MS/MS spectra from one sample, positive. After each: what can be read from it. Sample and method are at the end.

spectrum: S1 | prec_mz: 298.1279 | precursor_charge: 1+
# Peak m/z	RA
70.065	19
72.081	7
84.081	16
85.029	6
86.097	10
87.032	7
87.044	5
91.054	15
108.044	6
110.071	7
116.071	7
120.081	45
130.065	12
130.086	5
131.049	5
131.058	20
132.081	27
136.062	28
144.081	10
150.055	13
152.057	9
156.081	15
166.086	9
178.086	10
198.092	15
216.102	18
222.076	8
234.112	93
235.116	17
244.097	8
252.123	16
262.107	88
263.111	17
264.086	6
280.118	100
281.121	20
Ion C14H20NO6+, likely [M+H]+ of C14H19NO6; structure open. Class: Carboxylic acids and derivatives. Retention 0.6 min.
Annotated peaks: 70.065: C4H8N+; 72.081: C4H10N+; 84.081: C5H10N+; 85.029: C4H5O2+; 86.097: C5H12N+; 87.044: C4H7O2+; 91.054: C7H7+; 108.044: C6H6NO+; 116.071: C5H10NO2+; 120.081: C8H10N+; 130.065: C9H8N+; 130.086: C6H12NO2+; 131.049: C9H7O+; 132.081: C9H10N+; 136.062: C4H10NO4+; 144.081: C10H10N+; 150.055: C8H8NO2+; 156.081: C11H10N+; 166.086: C9H12NO2+; 178.086: C10H12NO2+; 198.092: C13H12NO+; 216.102: C13H14NO2+ (CH6O4 lost); 222.076: C11H12NO4+ (C3H8O2 lost); 234.112: C13H16NO3+ (CH2O2 + H2O lost); 244.097: C14H14NO3+ (3 H2O lost); 252.123: C13H18NO4+ (CH2O2 lost); 262.107: C14H16NO4+ (2 H2O lost); 264.086: C13H14NO5+ (CH6O lost); 280.118: C14H18NO5+ (H2O lost)
Chance of each structure for C14H19NO6 [M+H]+: O=C(O)C(Cc1ccccc1)NCC1(O)OCC(O)C1O: 24%; O=C(O)C(Cc1ccccc1)NCC(=O)C(O)C(O)CO: 19%; other: 57%

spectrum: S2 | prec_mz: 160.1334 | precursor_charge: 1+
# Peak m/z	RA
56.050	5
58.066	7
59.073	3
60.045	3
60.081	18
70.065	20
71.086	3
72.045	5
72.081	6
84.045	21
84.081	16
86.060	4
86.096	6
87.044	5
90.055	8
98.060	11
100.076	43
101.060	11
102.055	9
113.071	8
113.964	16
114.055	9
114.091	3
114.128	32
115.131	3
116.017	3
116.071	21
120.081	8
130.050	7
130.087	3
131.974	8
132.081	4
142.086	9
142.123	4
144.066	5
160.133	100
Composition C8H18NO2+; not identified further. Retention 0.6 min.
Annotated peaks: 56.050: C3H6N+; 58.066: C3H8N+; 60.045: C2H6NO+; 60.081: C3H10N+; 70.065: C4H8N+ (C4H10O2 lost); 71.086: C5H11+ (C3H7NO2 lost); 72.045: C3H6NO+ (C5H12O lost); 72.081: C4H10N+ (C4H8O2 lost); 84.045: C4H6NO+ (C4H12O lost); 84.081: C5H10N+ (C3H8O2 lost); 86.060: C4H8NO+ (C4H10O lost); 86.096: C5H12N+ (C3H6O2 lost); 87.044: C4H7O2+ (C4H11N lost); 90.055: C3H8NO2+ (C5H10 lost); 98.060: C5H8NO+ (C3H10O lost); 100.076: C5H10NO+ (C3H8O lost); 101.060: C5H9O2+ (C3H9N lost); 102.055: C4H8NO2+ (C4H10 lost); 114.091: C6H12NO+ (C2H6O lost); 114.128: C7H16N+ (CH2O2 lost); 116.071: C5H10NO2+ (C3H8 lost); 130.087: C6H12NO2+ (C2H6 lost); 142.123: C8H16NO+ (H2O lost); 160.133: C8H18NO2+ precursor

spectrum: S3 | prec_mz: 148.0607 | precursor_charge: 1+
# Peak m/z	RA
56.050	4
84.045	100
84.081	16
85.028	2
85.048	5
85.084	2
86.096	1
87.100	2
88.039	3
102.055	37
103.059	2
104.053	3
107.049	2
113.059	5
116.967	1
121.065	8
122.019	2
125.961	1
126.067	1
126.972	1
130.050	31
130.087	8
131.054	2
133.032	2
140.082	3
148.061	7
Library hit: glutamic acid; C5H9NO4; [M+H]+; NC(CCC(=O)O)C(=O)O. (Carboxylic acids and derivatives). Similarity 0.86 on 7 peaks. Retention 1.0 min.
Annotated peaks: 56.050: C3H6N+ (C2H4O4 lost); 84.045: C4H6NO+ (CH2O2 + H2O lost); 85.028: C4H5O2+ (CH5NO2 lost); 102.055: C4H8NO2+ (CH2O2 lost); 130.050: C5H8NO3+ (H2O lost); 148.061: C5H10NO4+ precursor

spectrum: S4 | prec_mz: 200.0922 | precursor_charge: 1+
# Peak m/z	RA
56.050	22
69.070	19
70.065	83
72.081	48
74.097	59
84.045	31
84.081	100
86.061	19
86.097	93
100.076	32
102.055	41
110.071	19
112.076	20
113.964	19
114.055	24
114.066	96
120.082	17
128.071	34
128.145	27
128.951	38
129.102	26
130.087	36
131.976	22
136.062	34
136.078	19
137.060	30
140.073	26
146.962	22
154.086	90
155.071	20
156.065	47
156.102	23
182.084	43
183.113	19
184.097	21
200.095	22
Composition C9H14NO4+; not identified further. Retention 0.8 min.
Annotated peaks: 56.050: C3H6N+; 69.070: C5H9+; 70.065: C4H8N+; 72.081: C4H10N+; 84.045: C4H6NO+; 84.081: C5H10N+; 86.061: C4H8NO+; 86.097: C5H12N+; 100.076: C5H10NO+; 102.055: C4H8NO2+ (C5H6O2 lost); 112.076: C6H10NO+ (C3H4O3 lost); 114.055: C5H8NO2+ (C4H6O2 lost); 128.071: C6H10NO2+ (C3H4O2 lost); 130.087: C6H12NO2+ (C3H2O2 lost); 137.060: C8H9O2+ (CH5NO2 lost); 154.086: C8H12NO2+ (CH2O2 lost); 155.071: C8H11O3+ (CH3NO lost); 156.065: C7H10NO3+ (C2H4O lost); 156.102: C8H14NO2+ (CO2 lost)

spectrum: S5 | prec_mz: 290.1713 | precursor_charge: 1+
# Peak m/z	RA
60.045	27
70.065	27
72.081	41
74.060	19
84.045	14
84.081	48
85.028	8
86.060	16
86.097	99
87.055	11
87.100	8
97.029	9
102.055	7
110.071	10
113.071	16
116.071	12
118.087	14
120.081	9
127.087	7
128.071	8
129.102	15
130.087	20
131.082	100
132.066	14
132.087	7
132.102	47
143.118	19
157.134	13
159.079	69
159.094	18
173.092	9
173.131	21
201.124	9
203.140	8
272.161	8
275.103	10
Ion C12H24N3O5+, likely [M+H]+ of C12H23N3O5; structure open. Class: Carboxylic acids and derivatives. Retention 0.8 min.
Annotated peaks: 60.045: C2H6NO+; 70.065: C4H8N+; 72.081: C4H10N+; 74.060: C3H8NO+; 84.045: C4H6NO+; 84.081: C5H10N+; 85.028: C4H5O2+; 86.060: C4H8NO+; 86.097: C5H12N+; 87.055: C3H7N2O+; 97.029: C5H5O2+; 102.055: C4H8NO2+; 110.071: C5H8N3+; 113.071: C5H9N2O+; 116.071: C5H10NO2+; 118.087: C5H12NO2+; 120.081: C8H10N+; 127.087: C6H11N2O+; 128.071: C6H10NO2+; 129.102: C6H13N2O+; 130.087: C6H12NO2+; 131.082: C5H11N2O2+; 132.066: C5H10NO3+; 132.102: C6H14NO2+; 143.118: C7H15N2O+; 157.134: C8H17N2O+; 173.092: C7H13N2O3+; 201.124: C9H17N2O3+ (C3H7NO2 lost); 203.140: C9H19N2O3+ (C3H5NO2 lost); 272.161: C12H22N3O4+ (H2O lost)
Chance of each structure for C12H23N3O5 [M+H]+: Gly-Thr-Leu, CC(C)CC(NC(=O)C(NC(=O)CN)C(C)O)C(=O)O: 14%; Gly-Thr-Ile, CCC(C)C(NC(=O)C(NC(=O)CN)C(C)O)C(=O)O: 3%; other: 83%

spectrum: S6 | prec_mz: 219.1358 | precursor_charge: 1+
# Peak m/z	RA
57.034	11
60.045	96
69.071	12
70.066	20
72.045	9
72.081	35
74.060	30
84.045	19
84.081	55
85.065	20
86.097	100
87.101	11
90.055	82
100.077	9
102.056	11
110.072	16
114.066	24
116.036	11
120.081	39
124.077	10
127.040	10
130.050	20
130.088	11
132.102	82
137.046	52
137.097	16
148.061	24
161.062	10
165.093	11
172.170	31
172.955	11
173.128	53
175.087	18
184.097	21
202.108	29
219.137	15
Ion C9H19N2O4+, likely [M+H]+ of C9H18N2O4; structure open. Class: Carboxylic acids and derivatives. Retention 1.0 min.
Annotated peaks: 57.034: C3H5O+; 60.045: C2H6NO+; 69.071: C5H9+; 70.066: C4H8N+; 72.045: C3H6NO+; 72.081: C4H10N+; 74.060: C3H8NO+; 84.045: C4H6NO+; 84.081: C5H10N+; 85.065: C5H9O+; 86.097: C5H12N+; 90.055: C3H8NO2+; 100.077: C5H10NO+; 102.056: C4H8NO2+; 116.036: C4H6NO3+; 120.081: C8H10N+ (CH9NO4 lost); 127.040: C6H7O3+ (C3H12N2O lost); 130.050: C5H8NO3+ (C4H11NO lost); 130.088: C6H12NO2+ (C3H7NO2 lost); 132.102: C6H14NO2+ (C3H5NO2 lost); 148.061: C5H10NO4+ (C4H9N lost); 173.128: C8H17N2O2+ (CH2O2 lost); 184.097: C9H14NO3+ (H2O + NH3 lost); 202.108: C9H16NO4+ (NH3 lost)
Chance of each structure for C9H18N2O4 [M+H]+: Ser-Ile, CCC(C)C(NC(=O)C(N)CO)C(=O)O: 8%; Serylleucine, CC(C)CC(NC(=O)C(N)CO)C(=O)O: 5%; other: 87%

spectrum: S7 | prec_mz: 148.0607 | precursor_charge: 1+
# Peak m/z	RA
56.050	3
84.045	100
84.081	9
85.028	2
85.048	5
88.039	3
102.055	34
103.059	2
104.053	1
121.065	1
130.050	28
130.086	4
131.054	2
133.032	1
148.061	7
Level 2: glutamic acid | C5H9NO4 | [M+H]+ | NC(CCC(=O)O)C(=O)O. Compound class: Carboxylic acids and derivatives. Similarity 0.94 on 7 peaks. Retention 0.8 min.
Annotated peaks: 56.050: C3H6N+ (C2H4O4 lost); 84.045: C4H6NO+ (CH2O2 + H2O lost); 85.028: C4H5O2+ (CH5NO2 lost); 102.055: C4H8NO2+ (CH2O2 lost); 130.050: C5H8NO3+ (H2O lost); 148.061: C5H10NO4+ precursor

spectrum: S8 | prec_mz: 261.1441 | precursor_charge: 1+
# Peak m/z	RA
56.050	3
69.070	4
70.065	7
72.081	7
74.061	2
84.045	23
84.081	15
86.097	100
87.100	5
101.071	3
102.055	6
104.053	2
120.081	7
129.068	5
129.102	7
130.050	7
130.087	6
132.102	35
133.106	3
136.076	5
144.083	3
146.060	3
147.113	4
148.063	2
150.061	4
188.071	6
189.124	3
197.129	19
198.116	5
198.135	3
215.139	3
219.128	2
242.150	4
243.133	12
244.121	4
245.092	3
Ion C11H21N2O5+, likely [M+H]+ of C11H20N2O5; structure open. Class: Carboxylic acids and derivatives. Retention 1.0 min.
Annotated peaks: 70.065: C4H8N+; 72.081: C4H10N+; 84.045: C4H6NO+; 84.081: C5H10N+; 86.097: C5H12N+; 102.055: C4H8NO2+; 120.081: C8H10N+; 129.102: C6H13N2O+; 130.050: C5H8NO3+; 130.087: C6H12NO2+; 132.102: C6H14NO2+; 136.076: C8H10NO+; 147.113: C6H15N2O2+; 197.129: C10H17N2O2+ (CH2O2 + H2O lost); 243.133: C11H19N2O4+ (H2O lost)
Chance of each structure for C11H20N2O5 [M+H]+: Glu-Leu, CC(C)CC(NC(=O)C(N)CCC(=O)O)C(=O)O: 19%; glutamylisoleucine, CCC(C)C(NC(=O)C(N)CCC(=O)O)C(=O)O: 10%; other: 71%

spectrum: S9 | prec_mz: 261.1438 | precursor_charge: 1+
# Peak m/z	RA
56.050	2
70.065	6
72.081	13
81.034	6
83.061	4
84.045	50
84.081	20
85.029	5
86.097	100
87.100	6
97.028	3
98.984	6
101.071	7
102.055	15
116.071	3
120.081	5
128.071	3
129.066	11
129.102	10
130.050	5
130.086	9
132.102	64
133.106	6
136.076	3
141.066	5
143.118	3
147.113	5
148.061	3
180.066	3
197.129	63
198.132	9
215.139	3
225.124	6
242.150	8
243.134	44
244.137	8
Ion C11H21N2O5+, likely [M+H]+ of C11H20N2O5; structure open. Class: Carboxylic acids and derivatives. Retention 0.8 min.
Annotated peaks: 70.065: C4H8N+; 72.081: C4H10N+; 81.034: C5H5O+; 83.061: C4H7N2+; 84.045: C4H6NO+; 84.081: C5H10N+; 85.029: C4H5O2+; 86.097: C5H12N+; 101.071: C4H9N2O+; 102.055: C4H8NO2+; 120.081: C8H10N+; 129.066: C5H9N2O2+; 129.102: C6H13N2O+; 130.050: C5H8NO3+; 130.086: C6H12NO2+; 132.102: C6H14NO2+; 141.066: C6H9N2O2+; 147.113: C6H15N2O2+; 197.129: C10H17N2O2+ (CH2O2 + H2O lost); 225.124: C11H17N2O3+ (2 H2O lost); 243.134: C11H19N2O4+ (H2O lost)
Chance of each structure for C11H20N2O5 [M+H]+: Glu-Leu, CC(C)CC(NC(=O)C(N)CCC(=O)O)C(=O)O: 19%; glutamylisoleucine, CCC(C)C(NC(=O)C(N)CCC(=O)O)C(=O)O: 10%; other: 71%

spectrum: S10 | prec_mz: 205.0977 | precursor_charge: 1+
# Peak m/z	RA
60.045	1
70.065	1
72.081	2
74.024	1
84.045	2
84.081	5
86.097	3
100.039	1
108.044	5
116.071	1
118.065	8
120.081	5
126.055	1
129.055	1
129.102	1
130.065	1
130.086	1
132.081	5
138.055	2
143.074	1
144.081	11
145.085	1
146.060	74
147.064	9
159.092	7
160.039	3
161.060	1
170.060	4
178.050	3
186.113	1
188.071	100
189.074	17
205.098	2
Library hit: Tryptophan; C11H12N2O2; [M+H]+; c1(CC(N)C(=O)O)c[nH]c2ccccc12. The spectrum does not separate it from O=C(O)CNCc1c[nH]c2ccccc12. Class: Organoheterocyclic compounds / Indoles and derivatives. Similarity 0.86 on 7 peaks. Retention 0.9 min.
Annotated peaks: 74.024: C2H4NO2+; 118.065: C8H8N+ (C3H5NO2 lost); 130.065: C9H8N+ (C2H5NO2 lost); 132.081: C9H10N+ (C2H3NO2 lost); 144.081: C10H10N+ (CH3NO2 lost); 146.060: C9H8NO+ (C2H5NO lost); 159.092: C10H11N2+ (CH2O2 lost); 170.060: C11H8NO+ (H2O + NH3 lost); 188.071: C11H10NO2+ (NH3 lost); 205.098: C11H13N2O2+ precursor

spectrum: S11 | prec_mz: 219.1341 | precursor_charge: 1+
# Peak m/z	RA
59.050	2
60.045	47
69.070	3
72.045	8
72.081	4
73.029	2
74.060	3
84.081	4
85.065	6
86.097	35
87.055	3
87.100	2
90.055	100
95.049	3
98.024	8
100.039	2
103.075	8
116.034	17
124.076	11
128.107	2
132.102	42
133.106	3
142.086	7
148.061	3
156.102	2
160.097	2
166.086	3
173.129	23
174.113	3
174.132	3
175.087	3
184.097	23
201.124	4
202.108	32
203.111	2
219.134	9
Ion C9H19N2O4+, likely [M+H]+ of C9H18N2O4; structure open. Class: Carboxylic acids and derivatives. Retention 0.7 min.
Annotated peaks: 60.045: C2H6NO+; 72.045: C3H6NO+; 72.081: C4H10N+; 85.065: C5H9O+; 86.097: C5H12N+; 90.055: C3H8NO2+; 98.024: C4H4NO2+; 103.075: C5H11O2+; 116.034: C4H6NO3+; 124.076: C7H10NO+ (C2H9NO3 lost); 132.102: C6H14NO2+ (C3H5NO2 lost); 142.086: C7H12NO2+ (C2H7NO2 lost); 173.129: C8H17N2O2+ (CH2O2 lost); 184.097: C9H14NO3+ (H2O + NH3 lost); 202.108: C9H16NO4+ (NH3 lost); 219.134: C9H19N2O4+ precursor
Chance of each structure for C9H18N2O4 [M+H]+: Pantothenamide, CC(C)(CO)C(O)C(=O)NCCC(N)=O: 47%; CC(C)(CN)C(O)C(=O)NCCC(=O)O: 4%; other: 49%

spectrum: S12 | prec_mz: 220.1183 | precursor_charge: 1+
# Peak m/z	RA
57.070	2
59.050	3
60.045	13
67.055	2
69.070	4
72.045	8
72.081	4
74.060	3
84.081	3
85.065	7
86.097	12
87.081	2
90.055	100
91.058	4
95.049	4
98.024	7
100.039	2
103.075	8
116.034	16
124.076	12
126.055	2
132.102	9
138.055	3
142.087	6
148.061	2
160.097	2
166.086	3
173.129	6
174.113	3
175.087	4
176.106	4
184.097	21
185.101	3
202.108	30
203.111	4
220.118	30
Putatively pantothenic acid (C9H17NO5, [M+H]+): CC(C)(CO)C(O)C(=O)NCCC(=O)O. Compound class: Organic oxygen compounds / Organooxygen compounds. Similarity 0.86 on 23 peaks. Retention 0.7 min.
Annotated peaks: 57.070: C4H9+; 59.050: C3H7O+; 67.055: C5H7+; 69.070: C5H9+; 72.045: C3H6NO+; 85.065: C5H9O+; 86.097: C5H12N+; 87.081: C5H11O+; 90.055: C3H8NO2+; 95.049: C6H7O+; 98.024: C4H4NO2+; 100.039: C4H6NO2+; 103.075: C5H11O2+; 116.034: C4H6NO3+; 124.076: C7H10NO+ (C2H8O4 lost); 142.087: C7H12NO2+ (C2H6O3 lost); 160.097: C7H14NO3+ (C2H4O2 lost); 166.086: C9H12NO2+ (3 H2O lost); 174.113: C8H16NO3+ (CH2O2 lost); 184.097: C9H14NO3+ (2 H2O lost); 202.108: C9H16NO4+ (H2O lost); 220.118: C9H18NO5+ precursor

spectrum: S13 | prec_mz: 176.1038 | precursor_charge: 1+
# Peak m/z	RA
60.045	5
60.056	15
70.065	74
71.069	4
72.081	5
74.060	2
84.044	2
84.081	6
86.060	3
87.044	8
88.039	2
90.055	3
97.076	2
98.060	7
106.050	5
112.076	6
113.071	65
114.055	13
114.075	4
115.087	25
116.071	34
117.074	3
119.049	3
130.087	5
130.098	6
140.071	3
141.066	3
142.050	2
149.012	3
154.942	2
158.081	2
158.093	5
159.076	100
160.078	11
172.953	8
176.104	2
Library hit: Citrulline; C6H13N3O3; [M+H]+; NC(=O)NCCCC(N)C(=O)O. (Organic acids and derivatives > Carboxylic acids and derivatives). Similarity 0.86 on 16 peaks. Retention 0.7 min.
Annotated peaks: 70.065: C4H8N+; 86.060: C4H8NO+ (C2H6N2O2 lost); 97.076: C5H9N2+ (CH5NO3 lost); 113.071: C5H9N2O+ (CH5NO2 lost); 114.055: C5H8NO2+ (CH6N2O lost); 115.087: C5H11N2O+ (CH3NO2 lost); 116.071: C5H10NO2+ (CH4N2O lost); 130.098: C5H12N3O+ (CH2O2 lost); 141.066: C6H9N2O2+ (H2O + NH3 lost); 159.076: C6H11N2O3+ (NH3 lost); 176.104: C6H14N3O3+ precursor

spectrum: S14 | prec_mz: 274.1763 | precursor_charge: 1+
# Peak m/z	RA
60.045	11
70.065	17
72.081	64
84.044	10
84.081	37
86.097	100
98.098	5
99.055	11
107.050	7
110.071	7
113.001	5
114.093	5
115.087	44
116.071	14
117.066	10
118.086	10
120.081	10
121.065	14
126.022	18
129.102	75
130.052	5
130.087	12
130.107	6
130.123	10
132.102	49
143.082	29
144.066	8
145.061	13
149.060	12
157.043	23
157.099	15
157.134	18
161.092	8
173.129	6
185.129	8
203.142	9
Ion C12H24N3O4+, likely [M+H]+ of C12H23N3O4; structure open. Retention 0.9 min.
Annotated peaks: 60.045: C2H6NO+; 70.065: C4H8N+; 72.081: C4H10N+; 84.044: C4H6NO+; 84.081: C5H10N+; 86.097: C5H12N+; 98.098: C6H12N+; 99.055: C4H7N2O+; 107.050: C7H7O+; 110.071: C5H8N3+; 114.093: C6H12NO+; 115.087: C5H11N2O+; 116.071: C5H10NO2+; 117.066: C4H9N2O2+; 118.086: C5H12NO2+; 120.081: C8H10N+; 121.065: C8H9O+; 129.102: C6H13N2O+; 130.087: C6H12NO2+; 130.123: C7H16NO+; 132.102: C6H14NO2+; 143.082: C6H11N2O2+; 144.066: C6H10NO3+; 145.061: C5H9N2O3+; 149.060: C9H9O2+; 157.134: C8H17N2O+; 161.092: C6H13N2O3+; 173.129: C8H17N2O2+; 185.129: C9H17N2O2+ (C3H7NO2 lost)

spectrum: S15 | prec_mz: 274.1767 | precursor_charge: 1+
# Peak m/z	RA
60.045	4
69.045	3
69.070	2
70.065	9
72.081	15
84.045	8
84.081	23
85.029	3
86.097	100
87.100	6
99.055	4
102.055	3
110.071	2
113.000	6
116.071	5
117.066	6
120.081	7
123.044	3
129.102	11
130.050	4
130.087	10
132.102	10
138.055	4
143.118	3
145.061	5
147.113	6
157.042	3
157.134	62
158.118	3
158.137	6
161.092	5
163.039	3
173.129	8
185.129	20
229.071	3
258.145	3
Ion C12H24N3O4+, likely [M+H]+ of C12H23N3O4; structure open. Class: Polypeptides. Retention 0.6 min.
Annotated peaks: 60.045: C2H6NO+; 70.065: C4H8N+; 72.081: C4H10N+; 84.045: C4H6NO+; 84.081: C5H10N+; 86.097: C5H12N+; 116.071: C5H10NO2+; 117.066: C4H9N2O2+; 120.081: C8H10N+; 129.102: C6H13N2O+; 130.087: C6H12NO2+; 132.102: C6H14NO2+; 145.061: C5H9N2O3+; 147.113: C6H15N2O2+; 157.134: C8H17N2O+; 161.092: C6H13N2O3+; 173.129: C8H17N2O2+; 185.129: C9H17N2O2+ (C3H7NO2 lost)
Chance of each structure for C12H23N3O4 [M+H]+: Ile-Ala-Ala, CCC(C)C(N)C(=O)NC(C)C(=O)NC(C)C(=O)O: 15%; Leu-Ala-Ala, CC(C)CC(N)C(=O)NC(C)C(=O)NC(C)C(=O)O: 11%; other: 74%

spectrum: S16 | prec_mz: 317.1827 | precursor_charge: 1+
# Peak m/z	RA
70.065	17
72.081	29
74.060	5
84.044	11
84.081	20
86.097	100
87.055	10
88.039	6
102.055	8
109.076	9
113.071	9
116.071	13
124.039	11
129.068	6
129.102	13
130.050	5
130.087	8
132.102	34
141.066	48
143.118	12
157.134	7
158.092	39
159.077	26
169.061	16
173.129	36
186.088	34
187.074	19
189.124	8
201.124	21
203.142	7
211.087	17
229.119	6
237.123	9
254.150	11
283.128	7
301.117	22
Ion C13H25N4O5+, likely [M+H]+ of C13H24N4O5; structure open. Class: Polypeptides. Retention 0.9 min.
Annotated peaks: 70.065: C4H8N+; 72.081: C4H10N+; 74.060: C3H8NO+; 84.044: C4H6NO+; 84.081: C5H10N+; 86.097: C5H12N+; 87.055: C3H7N2O+; 88.039: C3H6NO2+; 102.055: C4H8NO2+; 109.076: C6H9N2+; 113.071: C5H9N2O+; 116.071: C5H10NO2+; 124.039: C6H6NO2+; 129.102: C6H13N2O+; 130.050: C5H8NO3+; 130.087: C6H12NO2+; 132.102: C6H14NO2+; 141.066: C6H9N2O2+; 143.118: C7H15N2O+; 157.134: C8H17N2O+; 158.092: C6H12N3O2+; 159.077: C6H11N2O3+; 169.061: C7H9N2O3+; 173.129: C8H17N2O2+; 186.088: C7H12N3O3+; 189.124: C8H17N2O3+; 201.124: C9H17N2O3+; 229.119: C10H17N2O4+ (C3H8N2O lost); 237.123: C12H17N2O3+ (CH8N2O2 lost); 254.150: C12H20N3O3+ (CH5NO2 lost)
Chance of each structure for C13H24N4O5 [M+H]+: Asn-Ala-Ile, CCC(C)C(NC(=O)C(C)NC(=O)C(N)CC(N)=O)C(=O)O: 11%; Asn-Ala-Leu, CC(C)CC(NC(=O)C(C)NC(=O)C(N)CC(N)=O)C(=O)O: 11%; other: 78%

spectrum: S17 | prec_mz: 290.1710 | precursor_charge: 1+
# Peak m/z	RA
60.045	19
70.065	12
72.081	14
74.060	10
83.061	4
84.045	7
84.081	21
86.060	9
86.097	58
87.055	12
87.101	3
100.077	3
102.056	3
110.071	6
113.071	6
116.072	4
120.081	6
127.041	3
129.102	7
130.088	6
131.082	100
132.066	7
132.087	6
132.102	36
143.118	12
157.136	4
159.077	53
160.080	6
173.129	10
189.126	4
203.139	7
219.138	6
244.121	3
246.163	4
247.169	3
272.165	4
Ion C12H24N3O5+, likely [M+H]+ of C12H23N3O5; structure open. Class: Carboxylic acids and derivatives. Retention 1.0 min.
Annotated peaks: 60.045: C2H6NO+; 70.065: C4H8N+; 72.081: C4H10N+; 74.060: C3H8NO+; 83.061: C4H7N2+; 84.045: C4H6NO+; 84.081: C5H10N+; 86.060: C4H8NO+; 86.097: C5H12N+; 87.055: C3H7N2O+; 110.071: C5H8N3+; 113.071: C5H9N2O+; 120.081: C8H10N+; 129.102: C6H13N2O+; 131.082: C5H11N2O2+; 132.066: C5H10NO3+; 132.102: C6H14NO2+; 143.118: C7H15N2O+; 159.077: C6H11N2O3+; 173.129: C8H17N2O2+; 203.139: C9H19N2O3+ (C3H5NO2 lost)
Chance of each structure for C12H23N3O5 [M+H]+: Gly-Thr-Leu, CC(C)CC(NC(=O)C(NC(=O)CN)C(C)O)C(=O)O: 14%; Gly-Thr-Ile, CCC(C)C(NC(=O)C(NC(=O)CN)C(C)O)C(=O)O: 3%; other: 83%

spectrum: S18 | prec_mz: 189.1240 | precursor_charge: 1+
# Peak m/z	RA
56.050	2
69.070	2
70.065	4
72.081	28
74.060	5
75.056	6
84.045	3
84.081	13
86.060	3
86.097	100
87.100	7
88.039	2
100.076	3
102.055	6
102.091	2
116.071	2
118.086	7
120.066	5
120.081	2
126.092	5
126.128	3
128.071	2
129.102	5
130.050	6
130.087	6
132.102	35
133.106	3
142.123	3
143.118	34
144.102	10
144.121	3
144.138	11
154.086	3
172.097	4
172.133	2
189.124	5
Ion C8H17N2O3+, likely [M+H]+ of C8H16N2O3; structure open. Class: Carboxylic acids and derivatives. Retention 0.6 min.
Annotated peaks: 72.081: C4H10N+; 74.060: C3H8NO+; 75.056: C2H7N2O+; 84.081: C5H10N+; 86.097: C5H12N+; 102.055: C4H8NO2+ (C4H9NO lost); 118.086: C5H12NO2+ (C3H5NO lost); 120.066: C4H10NO3+ (C4H7N lost); 126.092: C7H12NO+ (CH5NO2 lost); 129.102: C6H13N2O+ (C2H4O2 lost); 130.050: C5H8NO3+ (C3H9N lost); 130.087: C6H12NO2+ (C2H5NO lost); 132.102: C6H14NO2+ (C2H3NO lost); 143.118: C7H15N2O+ (CH2O2 lost); 144.102: C7H14NO2+ (CH3NO lost); 189.124: C8H17N2O3+ precursor
Chance of each structure for C8H16N2O3 [M+H]+: Gly-Ile, CCC(C)C(NC(=O)CN)C(=O)O: 14%; Gly-Leu, CC(C)CC(NC(=O)CN)C(=O)O: 7%; other: 79%

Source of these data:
Sample origin: Mus musculus
Acquired on: Q-Exactive
Preparation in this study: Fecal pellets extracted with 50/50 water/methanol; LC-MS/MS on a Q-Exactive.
Time: collection 1
Treatment: intermittent hypoxia (IHH)
Extract: 50/50 water/methanol
Material: feces
Cage: 6
Latitude and longitude as deposited: 32.84 N, 117.26 W
Setting: In chamber
Dose: 6 weeks
Medium: high-fat diet
Genotype: LDLR knockout
Study: Mouse Fecal Metabolites
MassIVE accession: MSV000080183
